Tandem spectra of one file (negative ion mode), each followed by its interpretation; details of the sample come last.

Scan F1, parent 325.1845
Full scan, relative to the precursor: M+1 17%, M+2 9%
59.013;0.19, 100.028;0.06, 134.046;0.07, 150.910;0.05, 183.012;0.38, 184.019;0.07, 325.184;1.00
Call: Ion C18H29O3S-, likely [M-H]- of C18H30O3S; structure open. Class: Benzene and substituted derivatives. Retention time: 1196 s. Energy setting: 35.
Structure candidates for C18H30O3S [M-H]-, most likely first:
4-dodecan-3-ylbenzenesulfonic acid, CCCCCCCCCC(CC)c1ccc(S(=O)(=O)O)cc1: 17%
4-dodecan-2-ylbenzenesulfonic acid, CCCCCCCCCCC(C)c1ccc(S(=O)(=O)O)cc1: 11%
Dodecylbenzenesulfonic acid, CCCCCCCCCCCCc1ccc(S(=O)(=O)O)cc1: 11%
4-dodecan-4-ylbenzenesulfonic acid, CCCCCCCCC(CCC)c1ccc(S(=O)(=O)O)cc1: 4%
4-dodecan-5-ylbenzenesulfonic acid, CCCCCCCC(CCCC)c1ccc(S(=O)(=O)O)cc1: 3%
something else: 54%
Peak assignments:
m/z 325.184 precursor
m/z 184.019 C8H8O3S-•
m/z 183.012 C8H7O3S-
m/z 59.013 C2H3O2-

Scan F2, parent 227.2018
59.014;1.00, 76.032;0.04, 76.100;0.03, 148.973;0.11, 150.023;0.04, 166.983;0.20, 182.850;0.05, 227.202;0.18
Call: Ion C14H27O2-, likely [M-H]- of C14H28O2; structure open. Retention time: 1159 s. Energy setting: 35.
Structure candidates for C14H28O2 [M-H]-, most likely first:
Dodecyl acetate, CCCCCCCCCCCCOC(C)=O: 11%
Myristic acid, CCCCCCCCCCCCCC(=O)O: 10%
something else: 79%
Peak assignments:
m/z 227.202 precursor
m/z 59.014 C2H3O2-

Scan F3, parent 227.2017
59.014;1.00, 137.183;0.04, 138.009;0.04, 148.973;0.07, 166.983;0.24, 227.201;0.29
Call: Ion C14H27O2-, likely [M-H]- of C14H28O2; structure open. Class: Fatty Acyls. Retention time: 1190 s. Energy setting: 35.
Structure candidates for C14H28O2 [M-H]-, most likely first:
Dodecyl acetate, CCCCCCCCCCCCOC(C)=O: 11%
Myristic acid, CCCCCCCCCCCCCC(=O)O: 10%
something else: 79%
Peak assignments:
m/z 227.201 precursor
m/z 59.014 C2H3O2-

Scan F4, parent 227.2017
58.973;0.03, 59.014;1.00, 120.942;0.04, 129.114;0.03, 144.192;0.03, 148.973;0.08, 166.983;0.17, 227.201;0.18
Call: Ion C14H27O2-, likely [M-H]- of C14H28O2; structure open. Retention time: 1180 s. Energy setting: 35.
Structure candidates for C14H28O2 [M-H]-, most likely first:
Dodecyl acetate, CCCCCCCCCCCCOC(C)=O: 11%
Myristic acid, CCCCCCCCCCCCCC(=O)O: 10%
something else: 79%
Peak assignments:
m/z 227.201 precursor
m/z 59.014 C2H3O2-

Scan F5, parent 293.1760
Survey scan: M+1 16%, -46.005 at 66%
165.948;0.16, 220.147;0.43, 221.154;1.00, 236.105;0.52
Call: Ion formula C17H25O4-; adduct and structure open. Retention time: 1199 s. Energy setting: 35.
Peak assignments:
m/z 236.105 C13H16O4-•
m/z 221.154 C14H21O2- loss of C3H4O2
m/z 220.147 C14H20O2-•

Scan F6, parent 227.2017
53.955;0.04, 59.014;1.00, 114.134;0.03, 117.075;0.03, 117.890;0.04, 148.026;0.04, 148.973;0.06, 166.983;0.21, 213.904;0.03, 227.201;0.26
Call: Ion C14H27O2-, likely [M-H]- of C14H28O2; structure open. Class: Fatty Acyls. Retention time: 1164 s. Energy setting: 35.
Structure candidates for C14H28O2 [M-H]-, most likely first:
Dodecyl acetate, CCCCCCCCCCCCOC(C)=O: 11%
Myristic acid, CCCCCCCCCCCCCC(=O)O: 10%
something else: 79%
Peak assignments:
m/z 227.201 precursor
m/z 59.014 C2H3O2-

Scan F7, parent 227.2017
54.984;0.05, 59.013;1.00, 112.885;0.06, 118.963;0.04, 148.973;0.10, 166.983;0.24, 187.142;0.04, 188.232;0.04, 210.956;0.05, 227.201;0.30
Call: Ion C14H27O2-, likely [M-H]- of C14H28O2; structure open. Retention time: 1195 s. Energy setting: 35.
Structure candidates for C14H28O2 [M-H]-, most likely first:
Dodecyl acetate, CCCCCCCCCCCCOC(C)=O: 11%
Myristic acid, CCCCCCCCCCCCCC(=O)O: 10%
something else: 79%
Peak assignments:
m/z 227.201 precursor
m/z 59.013 C2H3O2-

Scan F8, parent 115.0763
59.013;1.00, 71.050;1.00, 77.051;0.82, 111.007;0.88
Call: Ion formula C6H11O2-; adduct and structure open. Retention time: 1196 s. Energy setting: 35.
Peak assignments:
m/z 71.050 C4H7O- loss of C2H4O
m/z 59.013 C2H3O2- loss of C4H8

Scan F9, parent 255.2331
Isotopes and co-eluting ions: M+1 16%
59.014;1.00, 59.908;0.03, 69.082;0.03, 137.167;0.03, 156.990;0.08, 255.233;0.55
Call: Ion C16H31O2-, likely [M-H]- of C16H32O2; structure open. Class: Fatty Acyls. Retention time: 1144 s. Energy setting: 35.
Structure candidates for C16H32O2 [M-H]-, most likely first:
Palmitic acid, CCCCCCCCCCCCCCCC(=O)O: 30%
Tetradecyl acetate, CCCCCCCCCCCCCCOC(C)=O: 7%
something else: 63%
Peak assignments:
m/z 255.233 precursor
m/z 59.014 C2H3O2-

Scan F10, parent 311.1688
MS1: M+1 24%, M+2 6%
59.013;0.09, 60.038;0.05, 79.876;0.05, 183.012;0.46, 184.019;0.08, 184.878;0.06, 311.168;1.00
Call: Ion C17H27O3S-, likely [M-H]- of C17H28O3S; structure open. Class: Benzene and substituted derivatives. Retention time: 1187 s. Energy setting: 35.
Structure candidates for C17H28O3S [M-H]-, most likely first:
4-undecan-3-ylbenzenesulfonic acid, CCCCCCCCC(CC)c1ccc(S(=O)(=O)O)cc1: 13%
4-undecan-6-ylbenzenesulfonic acid, CCCCCC(CCCCC)c1ccc(S(=O)(=O)O)cc1: 11%
C11-LAS, CCCCCCC(CCCC)c1ccc(S(=O)(=O)O)cc1: 7%
4-undecan-2-ylbenzenesulfonic acid, CCCCCCCCCC(C)c1ccc(S(=O)(=O)O)cc1: 7%
something else: 62%
Peak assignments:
m/z 311.168 precursor
m/z 184.019 C8H8O3S-•
m/z 183.012 C8H7O3S-
m/z 59.013 C2H3O2-

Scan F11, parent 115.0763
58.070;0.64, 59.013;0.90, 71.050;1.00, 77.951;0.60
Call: Ion formula C6H11O2-; adduct and structure open. Retention time: 1157 s. Energy setting: 35.
Peak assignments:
m/z 71.050 C4H7O- loss of C2H4O
m/z 59.013 C2H3O2- loss of C4H8

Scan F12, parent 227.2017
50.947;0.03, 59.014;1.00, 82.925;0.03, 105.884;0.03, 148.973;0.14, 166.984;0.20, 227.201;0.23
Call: Ion C14H27O2-, likely [M-H]- of C14H28O2; structure open. Class: Fatty Acyls. Retention time: 1169 s. Energy setting: 35.
Structure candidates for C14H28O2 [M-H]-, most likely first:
Dodecyl acetate, CCCCCCCCCCCCOC(C)=O: 11%
Myristic acid, CCCCCCCCCCCCCC(=O)O: 10%
something else: 79%
Peak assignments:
m/z 227.201 precursor
m/z 59.014 C2H3O2-

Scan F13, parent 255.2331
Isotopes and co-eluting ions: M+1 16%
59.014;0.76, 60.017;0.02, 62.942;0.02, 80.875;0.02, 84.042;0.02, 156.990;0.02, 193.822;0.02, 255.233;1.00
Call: Ion C16H31O2-, likely [M-H]- of C16H32O2; structure open. Class: Fatty Acyls. Retention time: 1195 s. Energy setting: 35.
Structure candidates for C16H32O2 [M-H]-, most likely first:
Palmitic acid, CCCCCCCCCCCCCCCC(=O)O: 30%
Tetradecyl acetate, CCCCCCCCCCCCCCOC(C)=O: 7%
something else: 63%
Peak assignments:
m/z 255.233 precursor
m/z 59.014 C2H3O2-

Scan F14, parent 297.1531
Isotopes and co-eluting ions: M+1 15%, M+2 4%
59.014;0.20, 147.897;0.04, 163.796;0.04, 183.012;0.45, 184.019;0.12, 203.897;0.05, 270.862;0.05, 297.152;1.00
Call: Ion C16H25O3S-, likely [M-H]- of C16H26O3S; structure open. Class: Benzene and substituted derivatives. Retention time: 1170 s. Energy setting: 35.
Structure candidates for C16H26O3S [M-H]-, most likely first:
4-decan-2-ylbenzenesulfonic acid, CCCCCCCCC(C)c1ccc(S(=O)(=O)O)cc1: 9%
4-decan-3-ylbenzenesulfonic acid, CCCCCCCC(CC)c1ccc(S(=O)(=O)O)cc1: 6%
something else: 85%
Peak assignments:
m/z 297.152 precursor
m/z 184.019 C8H8O3S-•
m/z 183.012 C8H7O3S-
m/z 59.014 C2H3O2-

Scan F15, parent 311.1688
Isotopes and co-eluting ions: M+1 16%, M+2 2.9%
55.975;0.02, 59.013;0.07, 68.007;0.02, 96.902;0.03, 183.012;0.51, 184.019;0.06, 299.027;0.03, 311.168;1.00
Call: Ion C17H27O3S-, likely [M-H]- of C17H28O3S; structure open. Retention time: 1162 s. Energy setting: 35.
Structure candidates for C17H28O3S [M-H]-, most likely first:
4-undecan-3-ylbenzenesulfonic acid, CCCCCCCCC(CC)c1ccc(S(=O)(=O)O)cc1: 13%
4-undecan-6-ylbenzenesulfonic acid, CCCCCC(CCCCC)c1ccc(S(=O)(=O)O)cc1: 11%
C11-LAS, CCCCCCC(CCCC)c1ccc(S(=O)(=O)O)cc1: 7%
4-undecan-2-ylbenzenesulfonic acid, CCCCCCCCCC(C)c1ccc(S(=O)(=O)O)cc1: 7%
something else: 62%
Peak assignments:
m/z 311.168 precursor
m/z 184.019 C8H8O3S-•
m/z 183.012 C8H7O3S-
m/z 59.013 C2H3O2-

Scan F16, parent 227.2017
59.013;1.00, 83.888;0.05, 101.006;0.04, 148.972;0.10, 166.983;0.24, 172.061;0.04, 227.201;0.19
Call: Ion C14H27O2-, likely [M-H]- of C14H28O2; structure open. Retention time: 1148 s. Energy setting: 35.
Structure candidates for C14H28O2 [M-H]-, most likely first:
Dodecyl acetate, CCCCCCCCCCCCOC(C)=O: 11%
Myristic acid, CCCCCCCCCCCCCC(=O)O: 10%
something else: 79%
Peak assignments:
m/z 227.201 precursor
m/z 59.013 C2H3O2-

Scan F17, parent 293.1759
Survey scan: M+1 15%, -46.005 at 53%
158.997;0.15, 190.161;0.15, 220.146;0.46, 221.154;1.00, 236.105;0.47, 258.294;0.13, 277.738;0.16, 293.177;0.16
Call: Ion formula C17H25O4-; adduct and structure open. Retention time: 1178 s. Energy setting: 35.
Peak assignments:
m/z 293.177 precursor
m/z 236.105 C13H16O4-•
m/z 221.154 C14H21O2- loss of C3H4O2
m/z 220.146 C14H20O2-•

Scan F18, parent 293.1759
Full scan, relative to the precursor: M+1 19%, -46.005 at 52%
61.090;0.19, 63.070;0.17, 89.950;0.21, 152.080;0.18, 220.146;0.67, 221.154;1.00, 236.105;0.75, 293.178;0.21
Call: Ion formula C17H25O4-; adduct and structure open. Retention time: 1187 s. Energy setting: 35.
Peak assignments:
m/z 293.178 precursor
m/z 236.105 C13H16O4-•
m/z 221.154 C14H21O2- loss of C3H4O2
m/z 220.146 C14H20O2-•

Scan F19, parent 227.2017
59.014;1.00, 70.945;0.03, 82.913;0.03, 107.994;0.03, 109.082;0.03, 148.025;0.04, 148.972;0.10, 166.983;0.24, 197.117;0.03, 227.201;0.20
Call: Ion C14H27O2-, likely [M-H]- of C14H28O2; structure open. Class: Fatty Acyls. Retention time: 1175 s. Energy setting: 35.
Structure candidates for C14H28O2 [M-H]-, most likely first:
Dodecyl acetate, CCCCCCCCCCCCOC(C)=O: 11%
Myristic acid, CCCCCCCCCCCCCC(=O)O: 10%
something else: 79%
Peak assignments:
m/z 227.201 precursor
m/z 59.014 C2H3O2-

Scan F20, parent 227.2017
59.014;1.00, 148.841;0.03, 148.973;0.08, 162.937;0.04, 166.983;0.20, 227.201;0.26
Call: Ion C14H27O2-, likely [M-H]- of C14H28O2; structure open. Class: Fatty Acyls. Retention time: 1185 s. Energy setting: 35.
Structure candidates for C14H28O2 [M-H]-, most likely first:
Dodecyl acetate, CCCCCCCCCCCCOC(C)=O: 11%
Myristic acid, CCCCCCCCCCCCCC(=O)O: 10%
something else: 79%
Peak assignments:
m/z 227.201 precursor
m/z 59.014 C2H3O2-

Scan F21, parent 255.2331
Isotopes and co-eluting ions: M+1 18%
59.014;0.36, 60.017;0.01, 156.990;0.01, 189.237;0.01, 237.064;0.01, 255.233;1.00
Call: Ion C16H31O2-, likely [M-H]- of C16H32O2; structure open. Retention time: 1174 s. Energy setting: 35.
Structure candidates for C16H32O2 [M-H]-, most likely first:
Palmitic acid, CCCCCCCCCCCCCCCC(=O)O: 30%
Tetradecyl acetate, CCCCCCCCCCCCCCOC(C)=O: 7%
something else: 63%
Peak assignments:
m/z 255.233 precursor
m/z 59.014 C2H3O2-

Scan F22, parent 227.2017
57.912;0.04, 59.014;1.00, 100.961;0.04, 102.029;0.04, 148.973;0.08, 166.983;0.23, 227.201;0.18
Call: Ion C14H27O2-, likely [M-H]- of C14H28O2; structure open. Retention time: 1153 s. Energy setting: 35.
Structure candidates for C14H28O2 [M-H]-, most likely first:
Dodecyl acetate, CCCCCCCCCCCCOC(C)=O: 11%
Myristic acid, CCCCCCCCCCCCCC(=O)O: 10%
something else: 79%
Peak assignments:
m/z 227.201 precursor
m/z 59.014 C2H3O2-

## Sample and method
Source: Vibrio cholerae
Instrument: Thermo Fusion Orbitrap
Strain: N16961 background
Material: bacterial cells
Method: hilic neg
Genotype: wild type
Run details: sample source: Bacterial origin
Data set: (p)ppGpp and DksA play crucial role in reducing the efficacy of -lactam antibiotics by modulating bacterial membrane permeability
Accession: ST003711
